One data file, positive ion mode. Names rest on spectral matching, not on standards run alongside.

{"spectrum": "F1", "precursor_mz": 176.1280, "charge": "1+", "energy": 35, "masses": [55.055,57.034,58.066,60.082,71.050,75.045,87.045,89.024,99.045,112.076,116.071,116.107,117.055,130.086,158.081,176.128], "heights": [3,2,1,12,1,1,1,1,2,1,1,5,15,3,1,100], "ann": ["C4H7+ (loss of C4H11NO3)","C3H5O+ (loss of C5H13NO2)","C3H8N+ (loss of C5H10O3)","C3H10N+ (loss of C5H8O3)","C4H7O+ (loss of C4H11NO2)","C3H7O2+ (loss of C5H11NO)","C4H7O2+ (loss of C4H11NO)","C3H5O3+ (loss of C5H13N)","C5H7O2+ (loss of C3H11NO)","C6H10NO+ (loss of C2H8O2)","C5H10NO2+ (loss of C3H8O)","C6H14NO+ (loss of C2H4O2)","C5H9O3+ (loss of C3H9N)","C6H12NO2+ (loss of C2H6O)","","C8H18NO3+ (precursor)"]}
ID: Ion formula C8H18NO3+; adduct and structure open. Estimated probability 1.00. RT 652 s.
Ranked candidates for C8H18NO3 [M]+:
  (4-carboxy-3-hydroxybutyl)-trimethylazanium, C[N+](C)(C)CCC(O)CC(=O)O, p=30%
  other, p=70%

{"spectrum": "F2", "precursor_mz": 236.1491, "charge": "1+", "energy": 35, "masses": [55.019,57.034,58.066,60.082,73.029,75.045,85.029,87.045,100.113,103.039,144.102,236.149], "heights": [1,2,4,2,1,2,1,3,7,1,5,100], "ann": ["C3H3O+ (loss of C7H19NO4)","C3H5O+ (loss of C7H17NO4)","C3H8N+ (loss of C7H14O5)","C3H10N+ (loss of C7H12O5)","C3H5O2+ (loss of C7H17NO3)","C3H7O2+ (loss of C7H15NO3)","C4H5O2+ (loss of C6H17NO3)","C4H7O2+ (loss of C6H15NO3)","C6H14N+ (loss of C4H8O5)","C4H7O3+ (loss of C6H15NO2)","C7H14NO2+ (loss of C3H8O3)","C10H22NO5+ (precursor)"]}
ID: Ion formula C10H22NO5+; adduct and structure open. Estimated probability 0.96. RT 621 s.
Ranked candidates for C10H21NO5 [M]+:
  C[N+](C)(C)C(CCOCC(O)CO)C(=O)[O-], p=30%
  other, p=70%

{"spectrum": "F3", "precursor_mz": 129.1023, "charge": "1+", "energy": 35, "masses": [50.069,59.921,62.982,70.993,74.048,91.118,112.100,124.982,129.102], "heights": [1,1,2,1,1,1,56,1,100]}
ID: Ion formula C6H13N2O+; adduct and structure open. Estimated probability 0.91. RT 541 s.

{"spectrum": "F4", "precursor_mz": 195.0764, "charge": "1+", "energy": 35, "masses": [72.081,73.085,89.060,120.045,136.048,149.071,151.087,177.066,195.077], "heights": [2,1,3,5,2,97,1,1,100], "ann": ["","","","C7H6NO+ (loss of C2H5NO2)","","C8H9N2O+ (loss of CH2O2)","","","C9H11N2O3+ (precursor)"]}
ID: Likely formula C9H10N2O3 ([M+H]+, ion C9H11N2O3+). Estimated probability 0.82. RT 640 s.

{"spectrum": "F5", "precursor_mz": 414.1618, "charge": "1+", "energy": 35, "masses": [66.900,80.882,84.872,88.885,89.060,92.061,126.896,143.917,172.028,173.921,178.073,194.067,219.937,220.083,223.212,229.071,238.094,262.809,361.150], "heights": [6,6,6,6,6,7,7,6,6,6,13,13,6,37,6,14,100,7,11], "ann": ["","","","","C4H9O2+","","","","","","C7H8N5O+","","","","","C10H13O6+ (loss of C6H11N5O2)","","","C14H23N3O8+•"]}
ID: Likely formula C16H23N5O8 ([M+H]+, ion C16H24N5O8+). Class: Pteridines and derivatives. Estimated probability 0.92. RT 560 s.

{"spectrum": "F6", "precursor_mz": 121.0319, "charge": "1+", "energy": 35, "masses": [61.011,62.019,63.027,75.027,103.022,121.032], "heights": [26,22,4,3,1,100], "ann": ["C2H5S+ (loss of C2H4O2)","","C2H7S+ (loss of C2H2O2)","C3H7S+ (loss of CH2O2)","","C4H9O2S+ (precursor)"]}
ID: Likely formula C4H8O2S ([M+H]+, ion C4H9O2S+). Class: Carboxylic acids and derivatives. Estimated probability 0.96. RT 541 s.

{"spectrum": "F7", "precursor_mz": 175.1077, "charge": "1+", "energy": 35, "masses": [56.984,60.045,60.082,73.896,84.045,85.029,116.035,117.902,119.086,129.102,130.050,130.086,142.919,147.092,158.081,175.108], "heights": [3,5,100,4,22,4,93,3,4,9,10,6,3,4,85,38], "ann": ["","C2H6NO+ (loss of C5H9NO2)","C3H10N+ (loss of C4H5NO3)","","C4H6NO+ (loss of C3H9NO2)","","C4H6NO3+ (loss of C3H9N)","","","C6H13N2O+ (loss of CH2O2)","C5H8NO3+ (loss of C2H7N)","C6H12NO2+ (loss of CH3NO)","","","C7H12NO3+ (loss of NH3)","C7H15N2O3+ (precursor)"]}
ID: Likely formula C7H14N2O3 ([M+H]+, ion C7H15N2O3+). Class: Carboxylic acids and derivatives. Estimated probability 0.92. RT 517 s.
Ranked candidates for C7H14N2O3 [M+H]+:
  4-amino-4-oxo-2-(propylamino)butanoic acid, CCCNC(CC(N)=O)C(=O)O, p=7%
  Theanine, CCNC(=O)CCC(N)C(=O)O, p=7%
  other, p=86%

{"spectrum": "F8", "precursor_mz": 192.1231, "charge": "1+", "energy": 35, "masses": [58.066,59.050,70.066,71.074,72.082,84.081,107.050,123.011,135.044,141.022,147.080,148.112,149.060,164.038], "heights": [10,2,3,11,100,1,2,30,38,5,6,1,1,1], "ann": ["C3H8N+ (loss of C5H10O4)","","","","C4H10N+ (loss of C4H8O4)","","","","","","","","",""]}
ID: Ion formula C8H18NO4+; adduct and structure open. Estimated probability 0.97. RT 544 s.

{"spectrum": "F9", "precursor_mz": 108.0811, "charge": "1+", "energy": 35, "masses": [67.055,84.047,93.058,108.081], "heights": [2,1,1,100], "ann": ["C5H7+ (loss of C2H3N)","","C6H7N+•","C7H10N+ (precursor)"]}
ID: Ion formula C7H10N+; adduct and structure open. Estimated probability 0.92. RT 552 s.

{"spectrum": "F10", "precursor_mz": 129.1023, "charge": "1+", "energy": 35, "masses": [57.966,59.963,67.029,70.066,72.878,83.061,94.022,100.040], "heights": [7,7,8,9,8,100,8,11], "ann": ["","","C3H3N2+ (loss of C3H10O)","C4H8N+ (loss of C2H5NO)","","C4H7N2+ (loss of C2H6O)","",""]}
ID: Ion formula C6H13N2O+; adduct and structure open. Estimated probability 0.98. RT 650 s.

{"spectrum": "F11", "precursor_mz": 189.1234, "charge": "1+", "energy": 35, "masses": [60.082,84.045,85.029,102.055,112.040,130.050,172.097,189.124], "heights": [42,4,5,5,1,100,2,14], "ann": ["C3H10N+ (loss of C5H7NO3)","","C4H5O2+ (loss of C4H12N2O)","C4H8NO2+ (loss of C4H9NO)","","C5H8NO3+ (loss of C3H9N)","","C8H17N2O3+ (precursor)"]}
ID: Ion formula C8H17N2O3+; adduct and structure open. Estimated probability 1.00. RT 537 s.
Ranked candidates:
  DIBOA tetrahexose, C[N+](C)(C)C(CCC(N)=O)C(=O)[O-] as [M]+, p=30%
  C[N+](C)(C)CC(CC(N)=O)C(=O)O as [M]+ (in silico), p=4%
  other, p=66%

{"spectrum": "F12", "precursor_mz": 183.1605, "charge": "1+", "energy": 35, "masses": [52.024,95.086,96.081,99.045,107.910,110.072,140.071,141.955,155.000,166.134,178.039,183.160], "heights": [5,7,5,7,6,100,5,7,5,53,26,27], "ann": ["","C7H11+ (loss of C2H8N4)","C6H10N+ (loss of C3H9N3)","","","C5H8N3+ (loss of C4H11N)","","","","C9H16N3+ (loss of NH3)","","C9H19N4+ (precursor)"]}
ID: Ion formula C9H19N4+; adduct and structure open. Estimated probability 1.00. RT 504 s.

{"spectrum": "F13", "precursor_mz": 148.0968, "charge": "1+", "energy": 35, "masses": [58.066,59.074,60.082,84.081,102.055,102.092,104.071,118.087,130.029,130.086,148.097], "heights": [11,1,1,8,2,38,6,1,1,1,100], "ann": ["C3H8N+ (loss of C3H6O3)","","","C5H10N+ (loss of CH2O2 + H2O)","C4H8NO2+ (loss of C2H6O)","C5H12NO+ (loss of CH2O2)","C4H10NO2+ (loss of C2H4O)","","","","C6H14NO3+ (precursor)"]}
ID: Ion formula C6H14NO3+; adduct and structure open. Class: Carboxylic acids and derivatives. Estimated probability 1.00. RT 533 s.

{"spectrum": "F14", "precursor_mz": 134.0812, "charge": "1+", "energy": 35, "masses": [57.058,58.066,67.054,70.066,72.022,72.082,74.061,86.918,88.076,98.061,104.071,116.071,126.067,134.081], "heights": [2,2,1,7,1,19,25,1,100,25,1,91,1,71], "ann": ["","","","C4H8N+ (loss of CH2O2 + H2O)","","C4H10N+ (loss of CH2O3)","C3H8NO+ (loss of C2H4O2)","","C4H10NO+ (loss of CH2O2)","C5H8NO+ (loss of 2 H2O)","","C5H10NO2+ (loss of H2O)","","C5H12NO3+ (precursor)"]}
ID: Likely formula C5H11NO3 ([M+H]+, ion C5H12NO3+). Class: Carboxylic acids and derivatives. Estimated probability 0.98. RT 565 s.
Ranked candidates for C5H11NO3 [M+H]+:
  2-Amino-4-hydroxy-3-methylbutanoic acid, CC(CO)C(N)C(=O)O, p=6%
  CC(C)(O)C(N)C(=O)O, p=6%
  CCC(O)C(N)C(=O)O, p=4%
  other, p=84%

{"spectrum": "F15", "precursor_mz": 176.1393, "charge": "1+", "energy": 35, "masses": [57.962,85.029,100.112,118.087,144.102,158.096,176.143], "heights": [1,2,1,100,2,2,9], "ann": ["","","","C5H12NO2+ (loss of C2H6N2)","","",""]}
ID: Ion formula C7H18N3O2+; adduct and structure open. Estimated probability 0.96. RT 475 s.

{"spectrum": "F16", "precursor_mz": 347.1447, "charge": "1+", "energy": 35, "masses": [168.066,184.084,185.092,197.092,209.092,210.100,213.087,214.071,227.103,228.110,229.118,239.103,244.106,245.089,255.098,257.113,258.121,268.105,269.113,270.121,279.098,288.131,296.101,301.104,314.111,317.134,332.121,347.145], "heights": [1,3,1,2,1,1,2,1,1,4,4,1,4,1,4,4,1,1,8,2,2,9,1,1,4,3,2,100], "ann": ["C8H10NO3+ (loss of C6H13NO5)","C8H12N2O3+•","C8H13N2O3+ (loss of C6H10O5)","C9H13N2O3+ (loss of C5H10O5)","C10H13N2O3+ (loss of C4H10O5)","","C9H13N2O4+ (loss of C5H10O4)","C9H12NO5+ (loss of C5H11NO3)","C10H15N2O4+ (loss of C4H8O4)","C10H16N2O4+•","C10H17N2O4+ (loss of C4H6O4)","C11H15N2O4+ (loss of C3H8O4)","C10H16N2O5+•","C10H15NO6+•","C11H15N2O5+ (loss of C3H8O3)","C11H17N2O5+ (loss of C3H6O3)","","","C12H17N2O5+ (loss of C2H6O3)","C12H18N2O5+•","C13H15N2O5+ (loss of CH8O3)","C12H20N2O6+•","C13H16N2O6+•","C12H17N2O7+ (loss of C2H6O)","","C13H21N2O7+ (loss of CH2O)","C13H20N2O8+•","C14H23N2O8+ (precursor)"]}
ID: Likely formula C14H22N2O8 ([M+H]+, ion C14H23N2O8+). Class: Carboxylic acids and derivatives. Estimated probability 0.99. RT 506 s.
Ranked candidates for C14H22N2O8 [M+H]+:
  Porphyra-334, COC1=C(NC(C(=O)O)C(C)O)CC(O)(CO)CC1=NCC(=O)O, p=12%
  other, p=88%

{"spectrum": "F17", "precursor_mz": 116.0708, "charge": "1+", "energy": 35, "masses": [70.066,72.082,116.071], "heights": [100,1,34], "ann": ["C4H8N+ (loss of CH2O2)","","C5H10NO2+ (precursor)"]}
ID: Ion formula C5H10NO2+; adduct and structure open. Class: Carboxylic acids and derivatives. Estimated probability 1.00. RT 559 s.
Ranked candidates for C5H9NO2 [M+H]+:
  Proline, O=C(O)C1CCCN1, p=36%
  other, p=64%

{"spectrum": "F18", "precursor_mz": 152.0566, "charge": "1+", "energy": 35, "masses": [109.051,110.035,128.046,134.046,135.030,152.057], "heights": [1,3,1,1,4,100], "ann": ["C4H5N4+ (loss of HNCO)","C4H4N3O+ (loss of CH2N2)","","C5H4N5+ (loss of H2O)","C5H3N4O+ (loss of NH3)","C5H6N5O+ (precursor)"]}
ID: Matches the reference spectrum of guanine. Formula C5H5N5O, ion [M+H]+, structure N=c1nc(O)c2nc[nH]c2[nH]1. Class: Organoheterocyclic compounds > Imidazopyrimidines. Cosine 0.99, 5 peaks. RT 537 s.

{"spectrum": "F19", "precursor_mz": 301.1393, "charge": "1+", "energy": 35, "masses": [110.060,138.055,152.071,160.901,163.050,165.066,175.086,182.045,191.082,193.061,193.097,194.105,209.056,209.092,213.087,227.103,237.087,238.095,239.066,240.233,242.126,253.119,255.098,257.077,258.946,269.113,286.116,301.139], "heights": [1,1,1,1,3,4,1,1,1,1,3,1,8,1,13,1,3,1,1,1,4,2,1,16,1,1,11,100], "ann": ["C6H8NO+ (loss of C7H13NO5)","C7H8NO2+ (loss of C6H13NO4)","C8H10NO2+ (loss of C5H11NO4)","","C8H7N2O2+ (loss of C5H14O4)","C8H9N2O2+ (loss of C5H12O4)","","","C10H11N2O2+ (loss of C3H10O4)","","C10H13N2O2+ (loss of C3H8O4)","","","","C9H13N2O4+ (loss of C4H8O2)","C10H15N2O4+ (loss of C3H6O2)","C11H13N2O4+ (loss of C2H8O2)","","C10H11N2O5+ (loss of C3H10O)","","C11H18N2O4+•","C12H17N2O4+ (loss of CH4O2)","","C10H13N2O6+ (loss of C3H8)","","","","C13H21N2O6+ (precursor)"]}
ID: Likely formula C13H20N2O6 ([M+H]+, ion C13H21N2O6+). Class: Carboxylic acids and derivatives. Estimated probability 0.96. RT 509 s.

{"spectrum": "F20", "precursor_mz": 175.1077, "charge": "1+", "energy": 35, "masses": [55.967,84.045,84.082,85.029,95.097,116.034,129.102,130.050,130.086,158.081,161.830,175.108], "heights": [3,4,21,5,4,3,50,100,21,65,3,36], "ann": ["","","C5H10N+ (loss of C2H5NO3)","C4H5O2+ (loss of C3H10N2O)","","","C6H13N2O+ (loss of CH2O2)","C5H8NO3+ (loss of C2H7N)","C6H12NO2+ (loss of CH3NO)","C7H12NO3+ (loss of NH3)","","C7H15N2O3+ (precursor)"]}
ID: Likely formula C7H14N2O3 ([M+H]+, ion C7H15N2O3+). Class: Carboxylic acids and derivatives. Estimated probability 0.94. RT 556 s.
Ranked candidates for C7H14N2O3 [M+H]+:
  5-amino-2-(dimethylamino)-5-oxopentanoic acid, CN(C)C(CCC(N)=O)C(=O)O, p=7%
  Glutamine, N-ethyl-, CCNC(CCC(N)=O)C(=O)O, p=4%
  Theanine, CCNC(=O)CCC(N)C(=O)O, p=3%
  other, p=86%

{"spectrum": "F21", "precursor_mz": 156.0324, "charge": "1+", "energy": 35, "masses": [56.050,58.066,60.045,74.061,74.932,113.108,138.022,156.032], "heights": [27,20,4,4,5,8,100,43], "ann": ["C3H6N+ (loss of H4O4S)","C3H8N+ (loss of H2O4S)","C2H6NO+ (loss of CH4O3S)","C3H8NO+ (loss of H2O3S)","","","C3H8NO3S+ (loss of H2O)","C3H10NO4S+ (precursor)"]}
ID: Level 2: Cysteinolic acid | C3H9NO4S | [M+H]+ | NC(CO)CS(=O)(=O)O. Belongs to Organic acids and derivatives / Organic sulfonic acids and derivatives. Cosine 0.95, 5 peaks. RT 647 s.

{"spectrum": "F22", "precursor_mz": 168.0690, "charge": "1+", "energy": 35, "masses": [58.066,59.074,60.082,113.046,126.895,168.069], "heights": [3,4,1,1,2,100], "ann": ["C3H8N+ (loss of C2H6O3S)","","C3H10N+ (loss of C2H4O3S)","","","C5H14NO3S+ (precursor)"]}
ID: Ion formula C5H14NO3S+; adduct and structure open. Class: Organic sulfonic acids and derivatives. Estimated probability 0.97. RT 534 s.
Ranked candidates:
  trimethyl(2-sulfoethyl)azanium, C[N+](C)(C)CCS(=O)(=O)[O-] as [M+H]+, p=47%
  methoxysulfonylmethyl(trimethyl)azanium, COS(=O)(=O)C[N+](C)(C)C as [M]+, p=6%
  other, p=47%

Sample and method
MS platform: Q Exactive
Time: 24 hours
Method: HILIC positive mode DDA
Latitude and longitude as deposited: 48.15 N, 123.01 W
Treatment: 13C7,15N-labelled homarine
Dose: 90 nM
Material: marine particulate matter on filter
Setting: Puget Sound seawater, 8 m depth, summer
Project: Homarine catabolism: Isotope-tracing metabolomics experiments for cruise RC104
